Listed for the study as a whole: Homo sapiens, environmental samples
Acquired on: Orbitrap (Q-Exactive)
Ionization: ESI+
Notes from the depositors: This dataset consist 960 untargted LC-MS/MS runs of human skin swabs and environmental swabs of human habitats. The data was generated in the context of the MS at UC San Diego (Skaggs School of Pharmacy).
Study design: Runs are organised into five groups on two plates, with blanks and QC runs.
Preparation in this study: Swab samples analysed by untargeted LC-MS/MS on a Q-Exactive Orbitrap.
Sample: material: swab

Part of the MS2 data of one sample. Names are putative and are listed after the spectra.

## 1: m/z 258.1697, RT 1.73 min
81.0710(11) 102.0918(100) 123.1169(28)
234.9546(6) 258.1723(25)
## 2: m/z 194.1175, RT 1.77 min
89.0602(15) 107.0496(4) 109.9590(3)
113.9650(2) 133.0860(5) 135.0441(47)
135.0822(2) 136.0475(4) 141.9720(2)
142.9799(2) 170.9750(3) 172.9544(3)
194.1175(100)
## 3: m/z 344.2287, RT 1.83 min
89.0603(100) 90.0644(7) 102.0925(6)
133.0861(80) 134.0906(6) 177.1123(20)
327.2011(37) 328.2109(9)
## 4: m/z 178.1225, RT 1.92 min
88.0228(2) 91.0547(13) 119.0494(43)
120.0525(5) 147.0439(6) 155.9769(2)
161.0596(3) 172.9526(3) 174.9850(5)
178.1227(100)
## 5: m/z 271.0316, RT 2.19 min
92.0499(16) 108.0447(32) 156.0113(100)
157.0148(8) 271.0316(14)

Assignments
1 (258.1697): Composition C13H24NO4+; not identified further.
Assigned peaks: 123.1169 C9H15+; 258.1723 C13H24NO4+ (precursor)
2 (194.1175): Composition C11H16NO2+; not identified further.
Assigned peaks: 107.0496 C7H7O+; 135.0441 C8H7O2+; 194.1175 C11H16NO2+ (precursor)
3 (344.2287): C14H30O8, seen as [M+NH4]+; assigned to heptaethylene glycol, OCCOCCOCCOCCOCCOCCOCCO.
Assigned peaks: 89.0603 C4H9O2+ (*CCOCCO); 133.0861 C6H13O3+ (*CCOCCOCCO); 177.1123 C8H17O4+ (*CCOCCOCCOCCO); 327.2011 C14H31O8+
Candidates for C14H30O8 [M+NH4]+, with the chance of each: heptaethylene glycol, OCCOCCOCCOCCOCCOCCOCCO, p=95%; other, p=5%
4 (178.1225): Composition C11H16NO+; not identified further.
Assigned peaks: 91.0547 C7H7+; 119.0494 C8H7O+; 178.1227 C11H16NO+ (precursor)
5 (271.0316): sulfamethizole, C9H10N4O2S2, [M+H]+, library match (level 2). SMILES Cc1nnc(NS(=O)(=O)c2ccc(N)cc2)s1.
Assigned peaks: 92.0499 C6H6N+ (*c1ccc(N)cc1); 108.0447 C6H6NO+; 156.0113 C6H6NO2S+ (*S(=O)(=O)c1ccc(N)cc1); 271.0316 C9H11N4O2S2+ (precursor)
